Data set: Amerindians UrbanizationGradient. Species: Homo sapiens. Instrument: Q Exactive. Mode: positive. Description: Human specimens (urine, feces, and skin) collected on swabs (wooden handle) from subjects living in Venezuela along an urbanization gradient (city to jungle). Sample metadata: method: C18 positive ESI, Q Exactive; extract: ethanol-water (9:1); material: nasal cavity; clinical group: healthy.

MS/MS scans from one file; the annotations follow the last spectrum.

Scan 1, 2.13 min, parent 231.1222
83.0858, 100 [C6H11+ (C5H8O5 lost)]
175.0967, 76 [C8H15O4+ (C3H4O lost)]
111.0806, 57 [C7H11O+ (C4H8O4 lost)]
231.1223, 43 [C11H19O5+ precursor]
213.1122, 35 [C11H17O4+ (H2O lost)]
157.0862, 29 [C8H13O3+ (C3H6O2 lost)]
153.0912, 19 [C9H13O2+ (C2H6O3 lost)]
196.1333, 19
55.0548, 18 [C4H7+ (C7H12O5 lost)]
214.1438, 16
179.1068, 16
69.0703, 13 [C5H9+ (C6H10O5 lost)]
129.0910, 12 [C7H13O2+ (C4H6O3 lost)]
177.0911, 11 [C11H13O2+ (3 H2O lost)]
195.1015, 11 [C11H15O3+ (2 H2O lost)]
197.1175, 10
57.0341, 10 [C3H5O+ (C8H14O4 lost)]
139.0757, 10 [C8H11O2+ (C3H8O3 lost)]
99.0441, 9 [C5H7O2+ (C6H12O3 lost)]
151.1117, 9 [C10H15O+ (CH4O4 lost)]
93.0699, 9 [C7H9+ (C4H10O5 lost)]
215.1284, 8
95.0856, 7 [C7H11+ (C4H8O5 lost)]
121.0647, 6 [C8H9O+ (C3H10O4 lost)]
173.0964, 6
109.0649, 6 [C7H9O+ (C4H10O4 lost)]
107.0856, 5 [C8H11+ (C3H8O5 lost)]
79.0546, 5 [C6H7+ (C5H12O5 lost)]
167.1071, 5 [C10H15O2+ (CH2O2 + H2O lost)]
149.0964, 5 [C10H13O+ (CH6O4 lost)]
154.0943, 5
101.0597, 4 [C5H9O2+ (C6H10O3 lost)]
97.0647, 4 [C6H9O+ (C5H10O4 lost)]
135.0803, 4 [C9H11O+ (C2H8O4 lost)]
Scan 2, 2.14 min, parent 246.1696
211.1330, 100 [C12H19O3+ (H2O + NH3 lost)]
153.0911, 76 [C9H13O2+ (C3H11NO2 lost)]
183.1018, 52 [C10H15O3+ (C2H9NO lost)]
169.0862, 46 [C9H13O3+ (C3H11NO lost)]
193.1224, 43 [C12H17O2+ (2 H2O + NH3 lost)]
99.0441, 42 [C5H7O2+ (C7H17NO2 lost)]
109.0649, 33 [C7H9O+ (C5H15NO3 lost)]
83.0857, 29 [C6H11+ (C6H13NO4 lost)]
123.0805, 27
229.1063, 27
154.1228, 26 [C9H16NO+ (C3H8O3 lost)]
165.0913, 21 [C10H13O2+ (C2H11NO2 lost)]
125.0962, 18
133.1012, 18
95.0854, 14 [C7H11+ (C5H13NO4 lost)]
109.1013, 13 [C8H13+ (C4H11NO4 lost)]
141.0910, 13 [C8H13O2+ (C4H11NO2 lost)]
119.0856, 13 [C9H11+ (C3H13NO4 lost)]
135.0805, 12 [C9H11O+ (C3H13NO3 lost)]
93.0700, 12 [C7H9+ (C5H15NO4 lost)]
175.1119, 11 [C12H15O+ (H9NO3 lost)]
167.1069, 11 [C10H15O2+ (C2H9NO2 lost)]
151.1120, 10 [C10H15O+ (C2H9NO3 lost)]
211.0998, 9
137.0959, 9 [C9H13O+ (C3H11NO3 lost)]
127.0753, 9 [C7H11O2+ (C5H13NO2 lost)]
81.0702, 9 [C6H9+ (C6H15NO4 lost)]
95.0492, 9 [C6H7O+ (C6H17NO3 lost)]
246.1690, 8 [C12H24NO4+ precursor]
107.0856, 8 [C8H11+ (C4H13NO4 lost)]
189.0910, 7
56.0500, 7
212.1361, 7
111.0806, 7 [C7H11O+ (C5H13NO3 lost)]
131.0857, 7 [C10H11+ (C2H13NO4 lost)]
147.0804, 6 [C10H11O+ (C2H13NO3 lost)]
Scan 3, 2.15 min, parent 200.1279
107.0492, 100 [C7H7O+ (C3H11NO2 lost)]
165.0912, 94 [C10H13O2+ (H2O + NH3 lost)]
128.9508, 70
95.0492, 57 [C6H7O+ (C4H11NO2 lost)]
146.9613, 51
147.0807, 44 [C10H11O+ (2 H2O + NH3 lost)]
123.0806, 44
93.0700, 37 [C7H9+ (C3H9NO3 lost)]
95.0856, 31 [C7H11+ (C3H7NO3 lost)]
183.1018, 31 [C10H15O3+ (NH3 lost)]
119.0855, 31 [C9H11+ (CH7NO3 lost)]
158.9613, 26
74.0968, 24
85.0286, 24 [C4H5O2+ (C6H13NO lost)]
97.0650, 23 [C6H9O+ (C4H9NO2 lost)]
121.1013, 22
135.9454, 22
140.0470, 22 [C7H8O3+•]
137.0962, 21 [C9H13O+ (CH5NO2 lost)]
163.1118, 21
153.9562, 20
71.0495, 19 [C4H7O+ (C6H11NO2 lost)]
88.9686, 18
99.0441, 17 [C5H7O2+ (C5H11NO lost)]
81.0701, 17 [C6H9+ (C4H9NO3 lost)]
107.0858, 16 [C8H11+ (C2H7NO3 lost)]
55.9349, 15
139.0756, 15 [C8H11O2+ (C2H7NO lost)]
135.0803, 14 [C9H11O+ (CH7NO2 lost)]
111.0805, 14 [C7H11O+ (C3H7NO2 lost)]
135.1166, 14
125.9610, 12
79.0545, 12 [C6H7+ (C4H11NO3 lost)]
105.0700, 12 [C8H9+ (C2H9NO3 lost)]
139.1120, 11 [C9H15O+ (CH3NO2 lost)]
181.0861, 11
Scan 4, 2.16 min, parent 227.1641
123.0805, 100
209.1537, 95 [C13H21O2+ (H2O lost)]
99.0442, 94 [C5H7O2+ (C8H16O lost)]
151.1119, 67 [C10H15O+ (C3H8O2 lost)]
133.1013, 51
71.0495, 44 [C4H7O+ (C9H16O2 lost)]
191.1431, 41 [C13H19O+ (2 H2O lost)]
173.1327, 33 [C13H17+ (3 H2O lost)]
109.1013, 30 [C8H13+ (C5H10O3 lost)]
93.0700, 29 [C7H9+ (C6H14O3 lost)]
153.0911, 28 [C9H13O2+ (C4H10O lost)]
107.0856, 26 [C8H11+ (C5H12O3 lost)]
149.1327, 24 [C11H17+ (C2H6O3 lost)]
121.1013, 22
135.0804, 19
99.0805, 19
109.0649, 18 [C7H9O+ (C6H14O2 lost)]
149.0963, 18 [C10H13O+ (C3H10O2 lost)]
95.0855, 17 [C7H11+ (C6H12O3 lost)]
85.0649, 17 [C5H9O+ (C8H14O2 lost)]
127.1118, 16 [C8H15O+ (C5H8O2 lost)]
111.0805, 16 [C7H11O+ (C6H12O2 lost)]
81.0701, 15 [C6H9+ (C7H14O3 lost)]
127.0755, 14 [C7H11O2+ (C6H12O lost)]
105.0700, 14 [C8H9+ (C5H14O3 lost)]
167.1432, 14 [C11H19O+ (C2H4O2 lost)]
119.0856, 14 [C9H11+ (C4H12O3 lost)]
131.0856, 12 [C10H11+ (C3H12O3 lost)]
123.1168, 12 [C9H15+ (C4H8O3 lost)]
139.1118, 11 [C9H15O+ (C4H8O2 lost)]
209.1188, 11
95.0492, 10 [C6H7O+ (C7H16O2 lost)]
125.0964, 10
169.0860, 10
97.0650, 9 [C6H9O+ (C7H14O2 lost)]
145.1010, 9
Scan 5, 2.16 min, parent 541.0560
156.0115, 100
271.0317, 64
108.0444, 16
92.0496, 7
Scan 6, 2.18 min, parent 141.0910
95.0857, 100 [C7H11+ (CH2O2 lost)]
97.0649, 68 [C6H9O+ (C2H4O lost)]
95.0493, 36 [C6H7O+ (C2H6O lost)]
81.0701, 15 [C6H9+ (C2H4O2 lost)]
141.0911, 13 [C8H13O2+ precursor]
113.9638, 13
67.0546, 12 [C5H7+ (C3H6O2 lost)]
123.0805, 10
56.9653, 9
131.9743, 7
72.9374, 6
55.0184, 6 [C3H3O+ (C5H10O lost)]
113.0962, 5 [C7H13O+ (CO lost)]
96.0889, 5
85.0287, 5 [C4H5O2+ (C4H8 lost)]
99.0442, 4 [C5H7O2+ (C3H6 lost)]
Scan 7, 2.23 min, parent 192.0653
174.0551, 100 [C10H8NO2+ (H2O lost)]
147.0441, 27 [C9H7O2+ (CH3NO lost)]
133.1012, 19
105.0699, 8 [C8H9+ (C2HNO3 lost)]
173.1326, 7
147.1168, 6
192.0655, 5 [C10H10NO3+ precursor]
131.0858, 5
119.0856, 5
133.0651, 4 [C9H9O+ (CHNO2 lost)]
Scan 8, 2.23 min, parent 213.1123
213.1127, 100 [C11H17O4+ precursor]
167.0704, 51 [C9H11O3+ (C2H6O lost)]
83.0857, 46 [C6H11+ (C5H6O4 lost)]
175.0968, 31 [C8H15O4+ (C3H2 lost)]
111.0805, 28 [C7H11O+ (C4H6O3 lost)]
107.0492, 20 [C7H7O+ (C4H10O3 lost)]
163.0756, 18 [C10H11O2+ (CH6O2 lost)]
157.0861, 17 [C8H13O3+ (C3H4O lost)]
93.0700, 15 [C7H9+ (C4H8O4 lost)]
95.0856, 14 [C7H11+ (C4H6O4 lost)]
195.1025, 11 [C11H15O3+ (H2O lost)]
135.0805, 11 [C9H11O+ (C2H6O3 lost)]
55.0548, 11 [C4H7+ (C7H10O4 lost)]
137.0962, 9 [C9H13O+ (C2H4O3 lost)]
107.0856, 9 [C8H11+ (C3H6O4 lost)]
149.0963, 8 [C10H13O+ (CH2O2 + H2O lost)]
99.0441, 8 [C5H7O2+ (C6H10O2 lost)]
121.0648, 8 [C8H9O+ (C3H8O3 lost)]
135.1169, 8 [C10H15+ (CH2O4 lost)]
177.1279, 7
69.0702, 7 [C5H9+ (C6H8O4 lost)]
121.1013, 7
153.0912, 7 [C9H13O2+ (C2H4O2 lost)]
139.0753, 7 [C8H11O2+ (C3H6O2 lost)]
79.0545, 7 [C6H7+ (C5H10O4 lost)]
155.0704, 7 [C8H11O3+ (C3H6O lost)]
195.0904, 7
177.0913, 6 [C11H13O2+ (2 H2O lost)]
125.0962, 6
119.0856, 5 [C9H11+ (C2H6O4 lost)]
155.1068, 5 [C9H15O2+ (C2H2O2 lost)]
71.0495, 5 [C4H7O+ (C7H10O3 lost)]
159.1173, 5
129.0909, 5 [C7H13O2+ (C4H4O2 lost)]
109.1012, 5 [C8H13+ (C3H4O4 lost)]
167.1068, 5 [C10H15O2+ (CH2O2 lost)]

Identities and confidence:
1 (231.1222): C11H19O5+; most likely C11H18O5 as [M+H]+. No structure assigned.
Possible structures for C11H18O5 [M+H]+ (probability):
8-(oxiran-2-ylmethoxy)-8-oxooctanoic acid, O=C(O)CCCCCCC(=O)OCC1CO1, p=28%
none of these, p=72%
2 (246.1696): The ion is C12H24NO4+.
3 (200.1279): The ion is C10H18NO3+.
4 (227.1641): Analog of 7-methylidene-10-oxo-4-propan-2-ylundec-5-enoic acid (C=C(C=CC(CCC(=O)O)C(C)C)CCC(C)=O); mass difference -26.0157, -C2H2. So [M+H]+ of C13H22O3. The formula is firmer than the structure.
5 (541.0560): Unassigned.
6 (141.0910): The ion is C8H13O2+.
7 (192.0653): C10H10NO3+; most likely C10H9NO3 as [M+H]+. No structure assigned. Likely class: Isoindoles and derivatives.
Possible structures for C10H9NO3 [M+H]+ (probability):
2-(2-hydroxyethyl)isoindole-1,3-dione, O=C1c2ccccc2C(=O)N1CCO, p=38%
3-(2-hydroxyethylimino)-2-benzofuran-1-one, O=C1OC(=NCCO)c2ccccc21, p=15%
none of these, p=47%
8 (213.1123): The ion is C11H17O4+.
